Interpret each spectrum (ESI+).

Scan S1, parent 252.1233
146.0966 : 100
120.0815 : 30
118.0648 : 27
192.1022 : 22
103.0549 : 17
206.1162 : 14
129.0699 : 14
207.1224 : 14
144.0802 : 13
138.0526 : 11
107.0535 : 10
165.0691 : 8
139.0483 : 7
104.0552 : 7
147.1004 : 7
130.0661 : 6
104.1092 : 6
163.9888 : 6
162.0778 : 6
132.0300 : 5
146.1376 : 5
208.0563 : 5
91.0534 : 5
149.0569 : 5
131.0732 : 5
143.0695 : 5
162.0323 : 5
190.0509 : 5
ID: Likely formula C13H17NO4 ([M+H]+, ion C13H18NO4+). Observed at 46 s.
Assigned peaks: 91.0534 = C7H7+; 103.0549 = C8H7+; 118.0648 = C8H8N+; 120.0815 = C8H10N+; 129.0699 = C10H9+; 132.0300 = C4H6NO4+; 143.0695 = C7H11O3+; 144.0802 = C10H10N+; 146.0966 = C10H12N+; 192.1022 = C11H14NO2+ loss of C2H4O2

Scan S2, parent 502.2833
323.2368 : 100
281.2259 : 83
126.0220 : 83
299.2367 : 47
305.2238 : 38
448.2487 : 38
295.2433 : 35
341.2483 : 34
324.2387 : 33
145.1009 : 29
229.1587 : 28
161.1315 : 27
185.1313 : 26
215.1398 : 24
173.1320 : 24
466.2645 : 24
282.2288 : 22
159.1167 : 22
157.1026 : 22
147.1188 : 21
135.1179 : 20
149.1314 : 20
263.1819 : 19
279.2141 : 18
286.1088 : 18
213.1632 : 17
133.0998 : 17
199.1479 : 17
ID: Likely formula C25H43NO7S ([M+H]+, ion C25H44NO7S+). Likely class: Steroids and steroid derivatives. Observed at 224 s.
Chance of each structure for C25H43NO7S [M+H]+: CC(CC(=O)NCCS(=O)(=O)O)C1CCC2C3C(O)C(O)C4CC(O)CCC4(C)C3CCC12C (in silico) (21%); CC12CCC(O)CC1CC(O)C1C2CC(O)C2(C)C(CCCC(=O)NCCS(=O)(=O)O)CCC12 (5%); CC(CC(=O)NCCS(=O)(=O)O)C1CCC2C3C(O)CC4CC(O)CCC4(C)C3CC(O)C12C (3%); none of these (71%)
Assigned peaks: 126.0220 = C2H8NO3S+; 145.1009 = C11H13+; 159.1167 = C12H15+; 161.1315 = C12H17+; 173.1320 = C13H17+; 199.1479 = C15H19+; 213.1632 = C16H21+; 229.1587 = C16H21O+; 263.1819 = C17H27S+; 279.2141 = C18H31S+; 299.2367 = C21H31O+; 323.2368 = C23H31O+; 341.2483 = C23H33O2+

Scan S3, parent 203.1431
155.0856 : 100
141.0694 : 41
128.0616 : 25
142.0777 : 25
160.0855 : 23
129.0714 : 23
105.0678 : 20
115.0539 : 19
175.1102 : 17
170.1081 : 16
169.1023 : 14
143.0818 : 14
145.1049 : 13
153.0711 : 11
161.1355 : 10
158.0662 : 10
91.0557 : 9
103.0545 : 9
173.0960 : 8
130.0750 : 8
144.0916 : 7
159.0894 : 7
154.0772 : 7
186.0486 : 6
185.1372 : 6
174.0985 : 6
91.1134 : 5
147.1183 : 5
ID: The ion is C14H19O+. Possibly formed in the source. Observed at 265 s.
Assigned peaks: 103.0545 = C8H7+; 115.0539 = C9H7+ loss of C5H12O; 128.0616 = C10H8+•; 141.0694 = C11H9+ loss of C3H10O; 142.0777 = C11H10+•; 155.0856 = C12H11+ loss of C2H8O; 170.1081 = C13H14+•; 173.0960 = C12H13O+ loss of C2H6

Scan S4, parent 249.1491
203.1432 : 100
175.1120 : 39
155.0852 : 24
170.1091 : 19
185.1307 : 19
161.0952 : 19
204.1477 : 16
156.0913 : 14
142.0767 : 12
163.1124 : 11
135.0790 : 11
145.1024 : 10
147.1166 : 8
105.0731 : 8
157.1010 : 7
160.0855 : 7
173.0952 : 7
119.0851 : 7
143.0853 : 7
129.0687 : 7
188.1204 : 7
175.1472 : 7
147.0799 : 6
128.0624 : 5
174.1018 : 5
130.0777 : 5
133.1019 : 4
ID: The ion is C15H21O3+. Observed at 265 s.
Assigned peaks: 119.0851 = C9H11+; 133.1019 = C10H13+; 143.0853 = C11H11+; 147.0799 = C10H11O+; 147.1166 = C11H15+; 155.0852 = C12H11+ loss of C3H10O3; 157.1010 = C12H13+ loss of C3H8O3; 161.0952 = C11H13O+ loss of C4H8O2; 163.1124 = C11H15O+ loss of C4H6O2; 170.1091 = C13H14+•; 173.0952 = C12H13O+ loss of C3H8O2; 175.1120 = C12H15O+ loss of C3H6O2; 175.1472 = C13H19+ loss of C2H2O3; 203.1432 = C14H19O+ loss of CH2O2

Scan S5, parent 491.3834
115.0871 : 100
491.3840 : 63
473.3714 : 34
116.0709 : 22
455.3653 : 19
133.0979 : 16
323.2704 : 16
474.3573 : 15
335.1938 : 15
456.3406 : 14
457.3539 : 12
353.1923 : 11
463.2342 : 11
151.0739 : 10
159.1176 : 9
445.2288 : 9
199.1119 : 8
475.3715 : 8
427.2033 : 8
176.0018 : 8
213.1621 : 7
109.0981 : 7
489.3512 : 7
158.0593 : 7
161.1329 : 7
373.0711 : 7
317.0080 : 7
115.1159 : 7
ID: The ion is C29H51N2O4+. Observed at 310 s.
Assigned peaks: 115.0871 = C5H11N2O+; 116.0709 = C5H10NO2+; 133.0979 = C5H13N2O2+; 158.0593 = C10H8NO+; 159.1176 = C12H15+; 161.1329 = C12H17+; 199.1119 = C14H15O+; 323.2704 = C19H35N2O2+; 457.3539 = C29H47NO3+•; 474.3573 = C29H48NO4+ loss of NH3; 491.3840 = C29H51N2O4+ (precursor)

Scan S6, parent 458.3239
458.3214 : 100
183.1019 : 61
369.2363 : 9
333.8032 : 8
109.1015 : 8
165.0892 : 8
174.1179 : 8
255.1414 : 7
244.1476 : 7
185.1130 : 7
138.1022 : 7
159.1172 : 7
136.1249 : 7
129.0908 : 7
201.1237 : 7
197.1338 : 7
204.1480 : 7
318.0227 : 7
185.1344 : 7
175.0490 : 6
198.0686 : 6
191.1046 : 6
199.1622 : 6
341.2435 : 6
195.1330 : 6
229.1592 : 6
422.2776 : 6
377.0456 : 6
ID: The ion is C26H45NNaO4+. This ion alone may not settle the call. Observed at 322 s.
Assigned peaks: 109.1015 = C8H13+; 129.0908 = C7H13O2+; 159.1172 = C12H15+; 165.0892 = C8H14NaO2+; 183.1019 = C10H15O3+; 191.1046 = C10H16NaO2+; 229.1592 = C16H21O+; 458.3214 = C26H45NNaO4+ (precursor)

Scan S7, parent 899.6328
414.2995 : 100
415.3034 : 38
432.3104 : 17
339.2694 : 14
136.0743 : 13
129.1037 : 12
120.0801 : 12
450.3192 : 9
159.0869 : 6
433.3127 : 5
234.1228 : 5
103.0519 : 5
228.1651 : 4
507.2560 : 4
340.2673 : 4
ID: The ion is C52H87N2O10+. Likely class: Steroids and steroid derivatives. Observed at 325 s.
Chance of each structure for C26H43NO5 [2M+H]+: Glycoursodeoxycholic acid, CC(CCC(=O)NCC(=O)O)C1CCC2C3C(O)CC4CC(O)CCC4(C)C3CCC12C (30%); glycodeoxycholic acid, CC(CCC(=O)NCC(=O)O)C1CCC2C3CCC4CC(O)CCC4(C)C3CC(O)C12C (8%); Glycohyodeoxycholic acid, CC(CCC(=O)NCC(=O)O)C1CCC2C3CC(O)C4CC(O)CCC4(C)C3CCC12C (6%); CC(CCC(=O)NCOC=O)C1CCC2C3C(O)CC4CC(O)CCC4(C)C3CCC12C (3%); none of these (53%)
Assigned peaks: 120.0801 = C8H10N+; 339.2694 = C24H35O+; 414.2995 = C26H40NO3+; 432.3104 = C26H42NO4+

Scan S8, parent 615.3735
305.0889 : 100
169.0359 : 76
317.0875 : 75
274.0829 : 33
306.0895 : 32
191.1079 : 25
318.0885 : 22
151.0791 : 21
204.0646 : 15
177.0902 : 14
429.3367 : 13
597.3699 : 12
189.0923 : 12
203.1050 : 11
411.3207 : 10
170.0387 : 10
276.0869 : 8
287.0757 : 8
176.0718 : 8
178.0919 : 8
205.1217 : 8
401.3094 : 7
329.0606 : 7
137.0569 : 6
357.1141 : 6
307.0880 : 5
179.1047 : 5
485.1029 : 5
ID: Not annotated. Observed at 364 s.

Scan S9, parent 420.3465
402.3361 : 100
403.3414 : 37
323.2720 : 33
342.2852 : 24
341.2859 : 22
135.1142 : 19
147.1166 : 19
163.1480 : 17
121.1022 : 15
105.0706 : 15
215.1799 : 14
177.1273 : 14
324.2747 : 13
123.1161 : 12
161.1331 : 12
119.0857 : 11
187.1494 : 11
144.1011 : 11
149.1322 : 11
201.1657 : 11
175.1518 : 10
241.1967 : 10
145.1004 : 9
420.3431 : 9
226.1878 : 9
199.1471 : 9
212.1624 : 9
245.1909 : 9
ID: The ion is C26H46NO3+. Likely class: Steroids and steroid derivatives. Observed at 365 s.
Chance of each structure for C26H45NO3 [M+H]+: Lithocholyl Ethanolamine, CC(CCC(=O)NCCO)C1CCC2C3CCC4CC(O)CCC4(C)C3CCC12C (in silico) (6%); CC(CCC(=O)N(C)C)C1CCC2C3CC(O)C4CC(O)CCC4(C)C3CCC12C (4%); none of these (90%)
Assigned peaks: 105.0706 = C8H9+; 119.0857 = C9H11+; 123.1161 = C9H15+; 144.1011 = C7H14NO2+; 145.1004 = C11H13+; 147.1166 = C11H15+; 149.1322 = C11H17+; 161.1331 = C12H17+; 163.1480 = C12H19+; 177.1273 = C12H17O+; 199.1471 = C15H19+; 215.1799 = C16H23+; 245.1909 = C17H25O+; 402.3361 = C26H44NO2+ loss of H2O; 420.3431 = C26H46NO3+ (precursor)

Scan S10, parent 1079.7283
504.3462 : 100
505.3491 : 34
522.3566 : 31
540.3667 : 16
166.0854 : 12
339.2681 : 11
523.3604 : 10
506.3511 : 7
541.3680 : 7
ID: The ion is C66H99N2O10+. Likely class: Steroids and steroid derivatives. Observed at 377 s.
Assigned peaks: 166.0854 = C9H12NO2+; 339.2681 = C24H35O+; 504.3462 = C33H46NO3+

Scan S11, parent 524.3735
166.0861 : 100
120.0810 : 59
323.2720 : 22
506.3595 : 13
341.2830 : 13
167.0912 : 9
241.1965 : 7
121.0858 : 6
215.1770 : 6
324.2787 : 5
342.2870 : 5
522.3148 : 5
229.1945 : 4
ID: C33H49NO4, [M+H]+, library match (level 2). SMILES CC(CCC(=O)NC(Cc1ccccc1)C(=O)O)C1CCC2C3CCC4CC(O)CCC4(C)C3CCC12C. Observed at 422 s.
Assigned peaks: 120.0810 = C8H10N+ phenylalanine immonium; 166.0861 = C9H12NO2+ (*NC(Cc1ccccc1)C(=O)O); 229.1945 = C17H25+; 341.2830 = C24H37O+

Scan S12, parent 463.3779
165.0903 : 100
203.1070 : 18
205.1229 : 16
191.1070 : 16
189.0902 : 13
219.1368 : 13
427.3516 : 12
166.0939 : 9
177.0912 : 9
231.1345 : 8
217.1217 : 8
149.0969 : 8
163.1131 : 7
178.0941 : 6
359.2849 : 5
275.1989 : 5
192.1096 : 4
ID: Likely formula C29H50O4 ([M+H]+, ion C29H51O4+). Observed at 489 s.
Chance of each structure for C29H50O4 [M+H]+: Cc1c(C)c2c(c(C)c1O)CCC(C)(CCCC(C)CCCC(C)(O)CCCC(C)(C)O)O2 (22%); Cc1c(C)c2c(c(C)c1O)CCC(C)(CCCC(C)CC(O)CC(C)CCCC(C)(C)O)O2 (5%); CC1=C(C)C(=O)C(CCC(C)(O)CCCC(C)CCCC(C)CCCC(C)CO)=C(C)C1=O (4%); none of these (69%)
Assigned peaks: 149.0969 = C10H13O+; 165.0903 = C10H13O2+; 177.0912 = C11H13O2+; 189.0902 = C12H13O2+; 191.1070 = C12H15O2+; 203.1070 = C13H15O2+; 205.1229 = C13H17O2+; 217.1217 = C14H17O2+

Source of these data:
Sample origin: Mus musculus
Instrument: impact
This injection: method: C18 RP-UHPLC, Bruker Maxis Impact, positive ESI; health: healthy; material: caecum tissue; extract: methanol-water (1:1)
Dataset: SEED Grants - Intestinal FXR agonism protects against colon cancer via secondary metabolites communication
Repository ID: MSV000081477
